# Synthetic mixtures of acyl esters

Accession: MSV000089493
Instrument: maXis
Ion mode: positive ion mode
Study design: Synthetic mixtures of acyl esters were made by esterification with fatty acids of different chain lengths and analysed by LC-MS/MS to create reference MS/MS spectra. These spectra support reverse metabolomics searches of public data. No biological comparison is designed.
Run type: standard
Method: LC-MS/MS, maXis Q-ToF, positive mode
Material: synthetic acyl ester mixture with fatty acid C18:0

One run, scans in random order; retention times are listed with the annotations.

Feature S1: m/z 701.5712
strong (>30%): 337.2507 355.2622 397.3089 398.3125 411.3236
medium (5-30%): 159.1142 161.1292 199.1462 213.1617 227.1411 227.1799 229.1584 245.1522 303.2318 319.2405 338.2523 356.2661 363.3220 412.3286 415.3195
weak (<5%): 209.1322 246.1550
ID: [M+H]+ of C44H76O6: CCCCCCCCC=CCCCCCCCCCC(=O)OC1CCC2(C)C(C1)CC(O)C1C2CC(O)C2(C)C(C(C)CCC(=O)O)CCC12, or an isomer much like it. Likely class: Steroids and steroid derivatives. Estimated probability 0.93. Retention 7.2 min.
Fragment ions: 415.3195 C27H43O3+; 411.3236 C28H43O2+; 397.3089 C27H41O2+; 363.3220 C24H43O2+; 355.2622 C24H35O2+; 337.2507 C24H33O+; 319.2405 C24H31+; 245.1522 C16H21O2+; 227.1411 C16H19O+; 213.1617 C16H21+; 199.1462 C15H19+

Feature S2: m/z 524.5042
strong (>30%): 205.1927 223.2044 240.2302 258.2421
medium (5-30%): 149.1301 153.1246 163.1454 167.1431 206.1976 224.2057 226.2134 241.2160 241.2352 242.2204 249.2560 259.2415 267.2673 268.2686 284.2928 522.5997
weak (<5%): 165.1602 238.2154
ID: Composition C33H66NO3+; not identified further. Estimated probability 0.95. Retention 8.1 min.
Fragment ions: 284.2928 C18H38NO+; 267.2673 C18H35O+; 258.2421 C15H32NO2+; 249.2560 C18H33+; 240.2302 C15H30NO+; 238.2154 C15H28NO+; 223.2044 C15H27O+; 205.1927 C15H25+

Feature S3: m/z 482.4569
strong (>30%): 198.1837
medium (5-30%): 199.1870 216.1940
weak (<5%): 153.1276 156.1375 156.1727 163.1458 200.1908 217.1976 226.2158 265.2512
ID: Composition C30H60NO3+; not identified further. Estimated probability 1.00. Retention 7.5 min.
Fragment ions: 216.1940 C12H26NO2+; 198.1837 C12H24NO+

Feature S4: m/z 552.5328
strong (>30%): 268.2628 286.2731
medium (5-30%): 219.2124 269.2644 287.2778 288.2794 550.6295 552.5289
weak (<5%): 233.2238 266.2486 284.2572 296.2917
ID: Composition C35H70NO3+; not identified further. Estimated probability 0.99. Retention 8.7 min.
Fragment ions: 552.5289 C35H70NO3+ (precursor); 286.2731 C17H36NO2+; 284.2572 C17H34NO2+; 268.2628 C17H34NO+; 233.2238 C17H29+

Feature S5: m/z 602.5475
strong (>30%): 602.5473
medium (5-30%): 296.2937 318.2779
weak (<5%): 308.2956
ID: Composition C37H73NNaO3+; not identified further. Another ion of the same compound would help confirm this. Estimated probability 0.95. Retention 10.2 min.
Fragment ions: 602.5473 C37H73NNaO3+ (precursor); 318.2779 C21H36NO+; 296.2937 C19H38NO+

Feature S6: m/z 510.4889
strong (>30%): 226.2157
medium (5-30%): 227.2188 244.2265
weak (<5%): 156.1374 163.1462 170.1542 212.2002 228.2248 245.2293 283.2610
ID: Composition C32H64NO3+; not identified further. Estimated probability 0.98. Retention 8.1 min.
Fragment ions: 226.2157 C14H28NO+

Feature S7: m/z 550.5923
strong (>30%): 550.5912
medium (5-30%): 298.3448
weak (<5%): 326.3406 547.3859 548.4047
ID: Composition C37H76NO+; not identified further. Likely class: Fatty Acyls. Estimated probability 0.99. Retention 10.5 min.
Fragment ions: 550.5912 C37H76NO+ (precursor); 326.3406 C21H44NO+; 298.3448 C20H44N+

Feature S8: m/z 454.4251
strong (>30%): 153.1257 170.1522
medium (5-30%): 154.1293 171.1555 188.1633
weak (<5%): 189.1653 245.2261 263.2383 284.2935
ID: Composition C28H56NO3+; not identified further. Likely class: Fatty Acyls. Estimated probability 0.99. Retention 6.8 min.
Fragment ions: 188.1633 C10H22NO2+; 170.1522 C10H20NO+; 153.1257 C10H17O+

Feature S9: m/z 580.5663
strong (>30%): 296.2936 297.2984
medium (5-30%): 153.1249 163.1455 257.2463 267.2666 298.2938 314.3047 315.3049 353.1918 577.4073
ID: Composition C37H74NO3+; not identified further. Estimated probability 0.97. Retention 10.1 min.
Fragment ions: 296.2936 C19H38NO+; 267.2666 C18H35O+; 257.2463 C16H33O2+

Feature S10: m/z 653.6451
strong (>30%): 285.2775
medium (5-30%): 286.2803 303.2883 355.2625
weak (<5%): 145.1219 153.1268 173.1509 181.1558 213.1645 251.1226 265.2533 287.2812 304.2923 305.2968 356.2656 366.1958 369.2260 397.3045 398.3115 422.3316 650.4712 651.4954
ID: Composition C42H85O4+; not identified further. Estimated probability 0.99. Retention 6.9 min.
Fragment ions: 303.2883 C18H39O3+; 285.2775 C18H37O2+

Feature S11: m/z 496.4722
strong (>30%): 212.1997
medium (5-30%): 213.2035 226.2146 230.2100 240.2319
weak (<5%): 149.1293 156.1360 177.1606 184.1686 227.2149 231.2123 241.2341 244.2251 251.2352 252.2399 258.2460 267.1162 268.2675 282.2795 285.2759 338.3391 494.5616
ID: Composition C31H62NO3+; not identified further. Likely class: Fatty Acyls. Estimated probability 0.99. Retention 7.1 min.
Fragment ions: 230.2100 C13H28NO2+; 226.2146 C14H28NO+; 212.1997 C13H26NO+

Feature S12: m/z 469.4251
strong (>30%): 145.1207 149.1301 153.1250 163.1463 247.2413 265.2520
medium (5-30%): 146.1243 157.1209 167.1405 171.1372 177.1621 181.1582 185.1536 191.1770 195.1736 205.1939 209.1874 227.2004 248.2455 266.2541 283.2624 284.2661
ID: Ion C29H57O4+, likely [M+H]+ of C29H56O4; structure open. Likely class: Fatty Acyls. Estimated probability 1.00. Retention 7.4 min.
Fragment ions: 283.2624 C18H35O2+; 247.2413 C18H31+; 205.1939 C15H25+; 195.1736 C13H23O+; 181.1582 C12H21O+; 177.1621 C13H21+; 171.1372 C10H19O2+; 163.1463 C12H19+; 157.1209 C9H17O2+; 145.1207 C8H17O2+

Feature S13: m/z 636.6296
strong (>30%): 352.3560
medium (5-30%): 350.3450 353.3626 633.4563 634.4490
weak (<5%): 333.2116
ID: Composition C41H82NO3+; not identified further. Estimated probability 1.00. Retention 10.3 min.
Fragment ions: 352.3560 C23H46NO+

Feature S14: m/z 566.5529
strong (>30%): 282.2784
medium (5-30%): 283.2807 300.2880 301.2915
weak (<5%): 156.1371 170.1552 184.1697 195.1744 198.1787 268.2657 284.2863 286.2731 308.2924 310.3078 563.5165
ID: Composition C36H72NO3+; not identified further. Estimated probability 1.00. Retention 8.7 min.
Fragment ions: 300.2880 C18H38NO2+; 282.2784 C18H36NO+

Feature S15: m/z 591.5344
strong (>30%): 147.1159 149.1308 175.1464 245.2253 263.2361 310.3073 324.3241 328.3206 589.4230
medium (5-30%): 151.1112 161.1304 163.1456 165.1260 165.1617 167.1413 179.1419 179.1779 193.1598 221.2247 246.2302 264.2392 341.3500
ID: Composition C38H71O4+; not identified further. Likely class: Fatty Acyls. Estimated probability 0.94. Retention 9.2 min.
Fragment ions: 263.2361 C18H31O+; 245.2253 C18H29+; 221.2247 C16H29+; 179.1779 C13H23+; 179.1419 C12H19O+; 175.1464 C13H19+; 167.1413 C11H19O+; 165.1617 C12H21+; 165.1260 C11H17O+; 161.1304 C12H17+; 151.1112 C10H15O+; 149.1308 C11H17+; 147.1159 C11H15+

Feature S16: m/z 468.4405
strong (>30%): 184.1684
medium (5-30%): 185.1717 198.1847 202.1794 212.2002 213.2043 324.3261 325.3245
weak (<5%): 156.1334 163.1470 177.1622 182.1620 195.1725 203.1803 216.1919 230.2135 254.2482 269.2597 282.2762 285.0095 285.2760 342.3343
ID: Ion C29H58NO3+, likely [M+H]+ of C29H57NO3; structure open. Estimated probability 0.92. Retention 6.6 min.
Possible structures for C29H57NO3 [M+H]+ (probability): CCCCCCCCCCCCCCCCCC(=O)NCCCCCCCCCCC(=O)O (in silico), p=13%; [6-(2-methylbutylamino)-6-oxohexyl] octadecanoate, CCCCCCCCCCCCCCCCCC(=O)OCCCCCC(=O)NCC(C)CC, p=4%; 2-(octadecanoylamino)undecanoic acid, CCCCCCCCCCCCCCCCCC(=O)NC(CCCCCCCCC)C(=O)O, p=3%; something else, p=80%
Fragment ions: 282.2762 C18H36NO+; 212.2002 C13H26NO+; 202.1794 C11H24NO2+; 198.1847 C12H24NO+; 184.1684 C11H22NO+
